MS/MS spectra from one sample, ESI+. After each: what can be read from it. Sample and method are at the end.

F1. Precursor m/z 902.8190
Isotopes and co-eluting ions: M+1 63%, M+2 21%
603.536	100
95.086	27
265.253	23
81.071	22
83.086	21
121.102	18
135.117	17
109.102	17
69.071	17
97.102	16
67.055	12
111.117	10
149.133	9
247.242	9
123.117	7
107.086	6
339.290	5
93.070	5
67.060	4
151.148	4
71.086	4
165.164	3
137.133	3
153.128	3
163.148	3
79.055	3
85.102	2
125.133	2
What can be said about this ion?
triacylglycerol; TG 54:3; C57H104O6; [M+NH4]+. Sum composition; the individual chains are not resolved. RT 1290 s. Collision energy 27.5.
Peak assignments: 603.536 = C39H71O4+; 265.253 = C18H33O+; 247.242 = C18H31+; 111.117 = C8H15+; 109.102 = C8H13+; 107.086 = C8H11+; 97.102 = C7H13+; 95.086 = C7H11+; 93.070 = C7H9+; 83.086 = C6H11+; 81.071 = C6H9+; 69.071 = C5H9+; 67.055 = C5H7+

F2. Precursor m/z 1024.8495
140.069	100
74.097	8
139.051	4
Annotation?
Unknown. RT 1286 s. Collision energy 27.5.

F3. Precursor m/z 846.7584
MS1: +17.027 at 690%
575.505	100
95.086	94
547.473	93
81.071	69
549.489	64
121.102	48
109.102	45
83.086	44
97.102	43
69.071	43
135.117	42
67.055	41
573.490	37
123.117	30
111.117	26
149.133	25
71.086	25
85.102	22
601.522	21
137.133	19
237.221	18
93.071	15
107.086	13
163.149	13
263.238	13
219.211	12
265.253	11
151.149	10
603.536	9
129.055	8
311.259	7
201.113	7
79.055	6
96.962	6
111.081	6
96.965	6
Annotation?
No confident match or formula. RT 1293 s. Collision energy 27.5.

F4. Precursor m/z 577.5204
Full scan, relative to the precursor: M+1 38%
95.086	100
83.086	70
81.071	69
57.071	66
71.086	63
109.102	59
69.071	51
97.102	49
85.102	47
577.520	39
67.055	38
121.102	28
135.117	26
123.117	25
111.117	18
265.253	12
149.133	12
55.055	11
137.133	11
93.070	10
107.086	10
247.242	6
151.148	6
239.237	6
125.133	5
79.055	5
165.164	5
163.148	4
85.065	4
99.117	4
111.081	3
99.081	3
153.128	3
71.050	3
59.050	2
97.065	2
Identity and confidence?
Composition C37H69O4+; not identified further. Class: Glycerolipids. RT 1288 s. Collision energy 27.5.
Peak assignments: 577.520 = precursor; 247.242 = C18H31+; 239.237 = C16H31O+; 165.164 = C12H21+; 163.148 = C12H19+; 151.148 = C11H19+; 125.133 = C9H17+; 111.117 = C8H15+; 109.102 = C8H13+; 107.086 = C8H11+; 97.102 = C7H13+; 95.086 = C7H11+; 93.070 = C7H9+; 85.102 = C6H13+; 83.086 = C6H11+; 81.071 = C6H9+; 79.055 = C6H7+; 71.086 = C5H11+; 69.071 = C5H9+; 67.055 = C5H7+; 57.071 = C4H9+; 55.055 = C4H7+

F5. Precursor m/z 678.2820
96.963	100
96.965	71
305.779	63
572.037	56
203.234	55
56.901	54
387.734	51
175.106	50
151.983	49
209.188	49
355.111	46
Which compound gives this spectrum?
Unassigned. RT 1287 s. Collision energy 27.5.

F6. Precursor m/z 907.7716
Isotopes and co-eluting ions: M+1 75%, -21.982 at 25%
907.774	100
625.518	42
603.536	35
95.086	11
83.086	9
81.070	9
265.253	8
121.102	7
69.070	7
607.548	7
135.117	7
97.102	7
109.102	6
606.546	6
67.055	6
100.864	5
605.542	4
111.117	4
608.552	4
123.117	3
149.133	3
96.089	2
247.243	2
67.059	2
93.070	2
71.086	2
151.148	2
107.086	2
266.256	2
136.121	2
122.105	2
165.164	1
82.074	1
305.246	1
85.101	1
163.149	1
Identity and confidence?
Level 3: C57H104O6 | [M+Na]+ | TG 54:3 or isomer. Only the total of carbons and double bonds is known. (triacylglycerol). RT 1293 s. Collision energy 27.5.
Peak assignments: 907.774 = precursor; 625.518 = C39H70NaO4+; 265.253 = C18H33O+; 247.243 = C18H31+; 165.164 = C12H21+; 163.149 = C12H19+; 151.148 = C11H19+; 111.117 = C8H15+; 109.102 = C8H13+; 107.086 = C8H11+; 97.102 = C7H13+; 95.086 = C7H11+; 93.070 = C7H9+; 83.086 = C6H11+; 81.070 = C6H9+; 69.070 = C5H9+

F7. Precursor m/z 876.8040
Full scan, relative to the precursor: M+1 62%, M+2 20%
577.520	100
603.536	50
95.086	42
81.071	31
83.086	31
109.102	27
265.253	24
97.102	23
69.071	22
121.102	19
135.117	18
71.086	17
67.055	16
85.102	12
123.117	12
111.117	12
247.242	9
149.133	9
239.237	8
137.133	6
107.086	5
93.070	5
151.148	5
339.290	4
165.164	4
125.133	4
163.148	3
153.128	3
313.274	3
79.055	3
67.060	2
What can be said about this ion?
Lipid: TG 52:2 (C55H102O6, [M+NH4]+). Sum composition; the individual chains are not resolved. RT 1291 s. Collision energy 27.5.
Peak assignments: 603.536 = C39H71O4+; 577.520 = C37H69O4+; 247.242 = C18H31+; 165.164 = C12H21+; 151.148 = C11H19+; 111.117 = C8H15+; 109.102 = C8H13+; 107.086 = C8H11+; 97.102 = C7H13+; 95.086 = C7H11+; 93.070 = C7H9+; 85.102 = C6H13+; 83.086 = C6H11+; 81.071 = C6H9+; 71.086 = C5H11+; 69.071 = C5H9+; 67.055 = C5H7+

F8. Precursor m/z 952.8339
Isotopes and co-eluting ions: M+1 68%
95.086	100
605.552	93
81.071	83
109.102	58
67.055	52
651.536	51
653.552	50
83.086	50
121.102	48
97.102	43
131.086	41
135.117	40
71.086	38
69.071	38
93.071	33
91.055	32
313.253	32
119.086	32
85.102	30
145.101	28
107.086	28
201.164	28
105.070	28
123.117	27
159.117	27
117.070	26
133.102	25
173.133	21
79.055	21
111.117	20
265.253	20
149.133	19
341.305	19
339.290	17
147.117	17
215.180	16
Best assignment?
triacylglycerol; TG 58:6; C61H106O6; [M+NH4]+. Only the total of carbons and double bonds is known. RT 1285 s. Collision energy 27.5.
Peak assignments: 653.552 = C43H73O4+; 651.536 = C43H71O4+; 605.552 = C39H73O4+; 339.290 = C21H39O3+; 313.253 = C22H33O+; 265.253 = C18H33O+; 215.180 = C16H23+; 201.164 = C15H21+; 173.133 = C13H17+; 159.117 = C12H15+; 147.117 = C11H15+; 145.101 = C11H13+; 133.102 = C10H13+; 131.086 = C10H11+; 119.086 = C9H11+; 117.070 = C9H9+; 111.117 = C8H15+; 109.102 = C8H13+; 107.086 = C8H11+; 105.070 = C8H9+; 97.102 = C7H13+; 95.086 = C7H11+; 93.071 = C7H9+; 91.055 = C7H7+; 85.102 = C6H13+; 83.086 = C6H11+; 81.071 = C6H9+; 79.055 = C6H7+; 71.086 = C5H11+; 69.071 = C5H9+; 67.055 = C5H7+

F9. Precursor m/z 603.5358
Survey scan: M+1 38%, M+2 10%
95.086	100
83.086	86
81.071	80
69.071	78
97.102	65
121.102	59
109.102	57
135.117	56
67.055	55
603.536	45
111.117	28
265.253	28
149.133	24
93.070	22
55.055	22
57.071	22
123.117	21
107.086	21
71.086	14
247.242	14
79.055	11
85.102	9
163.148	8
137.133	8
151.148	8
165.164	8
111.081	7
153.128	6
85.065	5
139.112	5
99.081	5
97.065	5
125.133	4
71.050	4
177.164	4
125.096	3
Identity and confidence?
Composition C39H71O4+; not identified further. Class: Glycerolipids. RT 1285 s. Collision energy 27.5.
Peak assignments: 603.536 = precursor; 247.242 = C18H31+; 165.164 = C12H21+; 163.148 = C12H19+; 153.128 = C10H17O+; 151.148 = C11H19+; 139.112 = C9H15O+; 125.133 = C9H17+; 111.117 = C8H15+; 111.081 = C7H11O+; 109.102 = C8H13+; 107.086 = C8H11+; 99.081 = C6H11O+; 97.102 = C7H13+; 97.065 = C6H9O+; 95.086 = C7H11+; 93.070 = C7H9+; 85.102 = C6H13+; 85.065 = C5H9O+; 83.086 = C6H11+; 81.071 = C6H9+; 79.055 = C6H7+; 71.086 = C5H11+; 71.050 = C4H7O+; 69.071 = C5H9+; 67.055 = C5H7+; 57.071 = C4H9+; 55.055 = C4H7+

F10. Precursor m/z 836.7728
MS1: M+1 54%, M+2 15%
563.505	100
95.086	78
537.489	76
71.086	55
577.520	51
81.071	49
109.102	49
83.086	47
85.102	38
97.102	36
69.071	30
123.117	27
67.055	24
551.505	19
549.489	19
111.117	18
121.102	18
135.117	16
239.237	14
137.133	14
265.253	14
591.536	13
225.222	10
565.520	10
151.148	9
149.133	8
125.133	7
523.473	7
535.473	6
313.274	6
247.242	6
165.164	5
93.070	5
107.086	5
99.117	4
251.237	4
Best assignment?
[M+NH4]+ of TG 49:1, C52H98O6 (rule-based lipid annotation). RT 1288 s. Collision energy 27.5.
Peak assignments: 591.536 = C38H71O4+; 577.520 = C37H69O4+; 565.520 = C36H69O4+; 563.505 = C36H67O4+; 551.505 = C35H67O4+; 549.489 = C35H65O4+; 537.489 = C34H65O4+; 535.473 = C34H63O4+; 523.473 = C33H63O4+; 265.253 = C18H33O+; 239.237 = C16H31O+; 225.222 = C15H29O+; 165.164 = C12H21+; 151.148 = C11H19+; 125.133 = C9H17+; 111.117 = C8H15+; 109.102 = C8H13+; 107.086 = C8H11+; 99.117 = C7H15+; 97.102 = C7H13+; 95.086 = C7H11+; 93.070 = C7H9+; 85.102 = C6H13+; 83.086 = C6H11+; 81.071 = C6H9+; 71.086 = C5H11+; 69.071 = C5H9+; 67.055 = C5H7+

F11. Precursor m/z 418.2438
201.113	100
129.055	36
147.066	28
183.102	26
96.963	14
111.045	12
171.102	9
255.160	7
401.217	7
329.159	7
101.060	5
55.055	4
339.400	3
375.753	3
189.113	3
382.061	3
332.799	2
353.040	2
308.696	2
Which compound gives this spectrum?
Composition C20H36NO8+; not identified further. RT 1289 s. Collision energy 27.5.
Peak assignments: 255.160 = C14H23O4+; 201.113 = C10H17O4+; 183.102 = C10H15O3+; 171.102 = C9H15O3+; 147.066 = C6H11O4+; 129.055 = C6H9O3+; 111.045 = C6H7O2+; 101.060 = C5H9O2+

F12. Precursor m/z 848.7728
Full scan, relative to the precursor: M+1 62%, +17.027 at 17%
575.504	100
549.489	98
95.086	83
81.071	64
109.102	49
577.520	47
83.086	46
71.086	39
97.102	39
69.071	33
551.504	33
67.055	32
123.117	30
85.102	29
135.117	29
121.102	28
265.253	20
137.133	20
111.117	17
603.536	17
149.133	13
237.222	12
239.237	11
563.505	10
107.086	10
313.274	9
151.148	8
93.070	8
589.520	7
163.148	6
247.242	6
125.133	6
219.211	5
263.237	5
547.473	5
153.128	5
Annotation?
triacylglycerol; TG 50:2; C53H98O6; [M+NH4]+. Only the total of carbons and double bonds is known. RT 1291 s. Collision energy 27.5.
Peak assignments: 603.536 = C39H71O4+; 589.520 = C38H69O4+; 577.520 = C37H69O4+; 575.504 = C37H67O4+; 563.505 = C36H67O4+; 551.504 = C35H67O4+; 549.489 = C35H65O4+; 547.473 = C35H63O4+; 265.253 = C18H33O+; 263.237 = C18H31O+; 247.242 = C18H31+; 239.237 = C16H31O+; 237.222 = C16H29O+; 219.211 = C16H27+; 163.148 = C12H19+; 153.128 = C10H17O+; 151.148 = C11H19+; 125.133 = C9H17+; 111.117 = C8H15+; 109.102 = C8H13+; 107.086 = C8H11+; 97.102 = C7H13+; 95.086 = C7H11+; 93.070 = C7H9+; 85.102 = C6H13+; 83.086 = C6H11+; 81.071 = C6H9+; 71.086 = C5H11+; 69.071 = C5H9+; 67.055 = C5H7+

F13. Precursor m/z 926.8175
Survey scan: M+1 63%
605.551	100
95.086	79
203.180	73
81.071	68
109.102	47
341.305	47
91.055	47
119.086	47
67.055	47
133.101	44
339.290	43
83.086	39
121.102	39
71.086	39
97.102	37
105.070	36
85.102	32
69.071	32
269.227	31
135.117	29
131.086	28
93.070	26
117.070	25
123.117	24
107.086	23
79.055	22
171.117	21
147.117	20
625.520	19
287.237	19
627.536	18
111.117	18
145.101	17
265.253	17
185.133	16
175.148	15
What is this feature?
triacylglycerol; TG 56:5; C59H104O6; [M+NH4]+. Sum composition; the individual chains are not resolved. RT 1288 s. Collision energy 27.5.
Peak assignments: 627.536 = C41H71O4+; 625.520 = C41H69O4+; 605.551 = C39H73O4+; 269.227 = C20H29+; 265.253 = C18H33O+; 203.180 = C15H23+; 185.133 = C14H17+; 175.148 = C13H19+; 171.117 = C13H15+; 147.117 = C11H15+; 145.101 = C11H13+; 133.101 = C10H13+; 131.086 = C10H11+; 119.086 = C9H11+; 117.070 = C9H9+; 111.117 = C8H15+; 109.102 = C8H13+; 107.086 = C8H11+; 105.070 = C8H9+; 97.102 = C7H13+; 95.086 = C7H11+; 93.070 = C7H9+; 91.055 = C7H7+; 85.102 = C6H13+; 83.086 = C6H11+; 81.071 = C6H9+; 79.055 = C6H7+; 71.086 = C5H11+; 69.071 = C5H9+; 67.055 = C5H7+

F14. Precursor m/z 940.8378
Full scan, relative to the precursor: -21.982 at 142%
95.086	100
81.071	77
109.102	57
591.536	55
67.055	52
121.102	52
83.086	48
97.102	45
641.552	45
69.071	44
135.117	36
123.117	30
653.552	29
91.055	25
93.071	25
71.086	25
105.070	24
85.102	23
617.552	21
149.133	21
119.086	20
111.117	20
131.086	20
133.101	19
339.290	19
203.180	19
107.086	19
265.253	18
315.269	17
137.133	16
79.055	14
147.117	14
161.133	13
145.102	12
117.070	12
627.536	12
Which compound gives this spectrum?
Likely formula C60H106O6 ([M+NH4]+, ion C60H110NO6+). Class: Glycerolipids. RT 1289 s. Collision energy 27.5.
Peak assignments: 653.552 = C43H73O4+; 641.552 = C42H73O4+; 627.536 = C41H71O4+; 617.552 = C40H73O4+; 591.536 = C38H71O4+; 315.269 = C22H35O+; 265.253 = C18H33O+; 203.180 = C15H23+; 161.133 = C12H17+; 147.117 = C11H15+; 145.102 = C11H13+; 133.101 = C10H13+; 131.086 = C10H11+; 119.086 = C9H11+; 117.070 = C9H9+; 111.117 = C8H15+; 109.102 = C8H13+; 107.086 = C8H11+; 105.070 = C8H9+; 97.102 = C7H13+; 95.086 = C7H11+; 93.071 = C7H9+; 91.055 = C7H7+; 85.102 = C6H13+; 83.086 = C6H11+; 81.071 = C6H9+; 79.055 = C6H7+; 71.086 = C5H11+; 69.071 = C5H9+; 67.055 = C5H7+

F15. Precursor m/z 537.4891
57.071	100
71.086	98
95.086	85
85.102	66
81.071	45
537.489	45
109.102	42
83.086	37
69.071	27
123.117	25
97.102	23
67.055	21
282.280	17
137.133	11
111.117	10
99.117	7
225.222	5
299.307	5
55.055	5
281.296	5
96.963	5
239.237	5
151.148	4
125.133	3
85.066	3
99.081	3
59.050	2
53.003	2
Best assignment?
Ion formula probably C34H65O4+. RT 1287 s. Collision energy 27.5.
Peak assignments: 537.489 = precursor; 239.237 = C16H31O+; 225.222 = C15H29O+; 151.148 = C11H19+; 111.117 = C8H15+; 109.102 = C8H13+; 99.117 = C7H15+; 97.102 = C7H13+; 95.086 = C7H11+; 85.102 = C6H13+; 83.086 = C6H11+; 81.071 = C6H9+; 71.086 = C5H11+; 69.071 = C5H9+; 67.055 = C5H7+; 57.071 = C4H9+; 55.055 = C4H7+

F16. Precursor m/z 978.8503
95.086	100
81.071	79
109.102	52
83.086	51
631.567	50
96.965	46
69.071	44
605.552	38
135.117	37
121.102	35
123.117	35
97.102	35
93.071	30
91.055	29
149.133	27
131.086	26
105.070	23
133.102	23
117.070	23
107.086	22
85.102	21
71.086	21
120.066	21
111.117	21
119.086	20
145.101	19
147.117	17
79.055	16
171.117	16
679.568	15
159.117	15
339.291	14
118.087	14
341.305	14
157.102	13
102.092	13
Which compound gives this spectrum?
Composition C63H112NO6+; not identified further. Class: Glycerolipids. RT 1292 s. Collision energy 27.5.
Peak assignments: 679.568 = C45H75O4+; 631.567 = C41H75O4+; 605.552 = C39H73O4+; 339.291 = C21H39O3+; 171.117 = C13H15+; 159.117 = C12H15+; 157.102 = C12H13+; 147.117 = C11H15+; 145.101 = C11H13+; 133.102 = C10H13+; 131.086 = C10H11+; 119.086 = C9H11+; 117.070 = C9H9+; 111.117 = C8H15+; 109.102 = C8H13+; 107.086 = C8H11+; 105.070 = C8H9+; 97.102 = C7H13+; 95.086 = C7H11+; 93.071 = C7H9+; 91.055 = C7H7+; 85.102 = C6H13+; 83.086 = C6H11+; 81.071 = C6H9+; 79.055 = C6H7+; 71.086 = C5H11+; 69.071 = C5H9+

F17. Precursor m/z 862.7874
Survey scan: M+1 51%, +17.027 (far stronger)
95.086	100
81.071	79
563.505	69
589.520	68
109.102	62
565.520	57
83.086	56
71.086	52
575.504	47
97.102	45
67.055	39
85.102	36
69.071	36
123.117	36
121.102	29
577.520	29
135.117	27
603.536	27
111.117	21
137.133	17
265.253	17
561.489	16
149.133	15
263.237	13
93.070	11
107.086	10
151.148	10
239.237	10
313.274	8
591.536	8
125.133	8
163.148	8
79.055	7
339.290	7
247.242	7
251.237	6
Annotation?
[M+NH4]+ of TG 51:2, C54H100O6 (rule-based lipid annotation). RT 1291 s. Collision energy 27.5.
Peak assignments: 603.536 = C39H71O4+; 591.536 = C38H71O4+; 589.520 = C38H69O4+; 577.520 = C37H69O4+; 575.504 = C37H67O4+; 565.520 = C36H69O4+; 563.505 = C36H67O4+; 561.489 = C36H65O4+; 265.253 = C18H33O+; 263.237 = C18H31O+; 251.237 = C17H31O+; 247.242 = C18H31+; 239.237 = C16H31O+; 163.148 = C12H19+; 151.148 = C11H19+; 125.133 = C9H17+; 111.117 = C8H15+; 109.102 = C8H13+; 107.086 = C8H11+; 97.102 = C7H13+; 95.086 = C7H11+; 93.070 = C7H9+; 85.102 = C6H13+; 83.086 = C6H11+; 81.071 = C6H9+; 79.055 = C6H7+; 71.086 = C5H11+; 69.071 = C5H9+; 67.055 = C5H7+

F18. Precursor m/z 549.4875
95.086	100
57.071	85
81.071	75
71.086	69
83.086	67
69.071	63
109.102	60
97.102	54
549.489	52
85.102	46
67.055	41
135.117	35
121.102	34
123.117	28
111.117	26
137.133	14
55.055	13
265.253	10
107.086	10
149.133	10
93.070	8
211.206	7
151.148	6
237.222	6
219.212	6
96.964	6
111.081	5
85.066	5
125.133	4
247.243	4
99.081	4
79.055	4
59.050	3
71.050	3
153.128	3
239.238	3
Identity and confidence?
Likely formula C35H66O5 ([M+H-H2O]+, ion C35H65O4+). Class: Glycerolipids. RT 1289 s. Collision energy 27.5.
Peak assignments: 549.489 = precursor; 237.222 = C16H29O+; 219.212 = C16H27+; 211.206 = C14H27O+; 151.148 = C11H19+; 125.133 = C9H17+; 111.117 = C8H15+; 111.081 = C7H11O+; 109.102 = C8H13+; 107.086 = C8H11+; 97.102 = C7H13+; 95.086 = C7H11+; 93.070 = C7H9+; 85.102 = C6H13+; 85.066 = C5H9O+; 83.086 = C6H11+; 81.071 = C6H9+; 71.086 = C5H11+; 69.071 = C5H9+; 67.055 = C5H7+; 57.071 = C4H9+; 55.055 = C4H7+

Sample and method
Species: Homo sapiens
MS platform: Thermo Q Exactive Orbitrap
Clinical group: healthy
Extract: hexane phase (neutral lipids)
Material: adipose tissue
Run details: extraction phase: HEX; chromatography: Reversed phase; Thermo Accucore C18 (150 x 2.1mm,2.6um)
Title: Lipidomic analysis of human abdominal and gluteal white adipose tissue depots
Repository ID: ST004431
